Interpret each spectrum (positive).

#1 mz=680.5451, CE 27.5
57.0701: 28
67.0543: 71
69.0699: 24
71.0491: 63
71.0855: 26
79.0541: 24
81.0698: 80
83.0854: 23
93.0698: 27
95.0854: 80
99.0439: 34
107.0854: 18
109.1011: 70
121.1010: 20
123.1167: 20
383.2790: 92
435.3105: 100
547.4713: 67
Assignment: Composition C40H74NO7+; not identified further.
Peaks: 57.0701 C4H9+; 67.0543 C5H7+; 69.0699 C5H9+; 71.0491 C4H7O+; 71.0855 C5H11+; 79.0541 C6H7+; 81.0698 C6H9+; 83.0854 C6H11+; 93.0698 C7H9+; 95.0854 C7H11+; 99.0439 C5H7O2+; 107.0854 C8H11+; 109.1011 C8H13+; 383.2790 C22H39O5+; 435.3105 C26H43O5+; 547.4713 C35H63O4+

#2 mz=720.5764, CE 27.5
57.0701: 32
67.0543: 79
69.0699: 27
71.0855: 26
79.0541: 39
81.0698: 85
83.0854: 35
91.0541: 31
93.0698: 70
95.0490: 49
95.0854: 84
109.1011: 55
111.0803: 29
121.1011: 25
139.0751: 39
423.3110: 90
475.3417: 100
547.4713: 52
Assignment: Formula only (level 4): C43H77NO7, [M+H]+.
Peaks: 57.0701 C4H9+; 67.0543 C5H7+; 69.0699 C5H9+; 71.0855 C5H11+; 79.0541 C6H7+; 81.0698 C6H9+; 83.0854 C6H11+; 91.0541 C7H7+; 93.0698 C7H9+; 95.0490 C6H7O+; 95.0854 C7H11+; 109.1011 C8H13+; 111.0803 C7H11O+; 139.0751 C8H11O2+; 423.3110 C25H43O5+; 475.3417 C29H47O5+; 547.4713 C35H63O4+

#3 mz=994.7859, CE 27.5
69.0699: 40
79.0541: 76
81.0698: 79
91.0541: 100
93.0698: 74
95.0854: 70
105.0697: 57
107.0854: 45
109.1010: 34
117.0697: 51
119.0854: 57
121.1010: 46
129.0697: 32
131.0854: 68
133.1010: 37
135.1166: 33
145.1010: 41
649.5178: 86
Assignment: Best ion formula, uncertain: C65H104NO6+.
Peaks: 69.0699 C5H9+; 79.0541 C6H7+; 81.0698 C6H9+; 91.0541 C7H7+; 93.0698 C7H9+; 95.0854 C7H11+; 105.0697 C8H9+; 107.0854 C8H11+; 109.1010 C8H13+; 117.0697 C9H9+; 119.0854 C9H11+; 129.0697 C10H9+; 131.0854 C10H11+; 133.1010 C10H13+; 135.1166 C10H15+; 145.1010 C11H13+; 649.5178 C43H69O4+

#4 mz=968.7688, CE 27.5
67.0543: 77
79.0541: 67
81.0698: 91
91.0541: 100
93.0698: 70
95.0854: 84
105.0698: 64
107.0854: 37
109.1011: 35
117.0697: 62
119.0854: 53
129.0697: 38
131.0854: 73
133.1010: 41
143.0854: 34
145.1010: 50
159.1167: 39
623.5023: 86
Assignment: Composition C63H102NO6+; not identified further.
Peaks: 67.0543 C5H7+; 79.0541 C6H7+; 81.0698 C6H9+; 91.0541 C7H7+; 93.0698 C7H9+; 95.0854 C7H11+; 105.0698 C8H9+; 107.0854 C8H11+; 109.1011 C8H13+; 117.0697 C9H9+; 119.0854 C9H11+; 129.0697 C10H9+; 131.0854 C10H11+; 133.1010 C10H13+; 143.0854 C11H11+; 145.1010 C11H13+; 159.1167 C12H15+; 623.5023 C41H67O4+

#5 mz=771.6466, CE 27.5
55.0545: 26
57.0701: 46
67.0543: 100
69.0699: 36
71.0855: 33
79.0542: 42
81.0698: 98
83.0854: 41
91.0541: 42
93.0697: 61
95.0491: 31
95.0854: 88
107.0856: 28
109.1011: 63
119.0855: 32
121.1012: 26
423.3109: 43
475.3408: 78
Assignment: Best ion formula, uncertain: C47H88NaO6+.
Peaks: 55.0545 C4H7+; 57.0701 C4H9+; 67.0543 C5H7+; 69.0699 C5H9+; 71.0855 C5H11+; 79.0542 C6H7+; 81.0698 C6H9+; 83.0854 C6H11+; 91.0541 C7H7+; 93.0697 C7H9+; 95.0491 C6H7O+; 95.0854 C7H11+; 107.0856 C8H11+; 109.1011 C8H13+; 119.0855 C9H11+; 423.3109 C25H43O5+
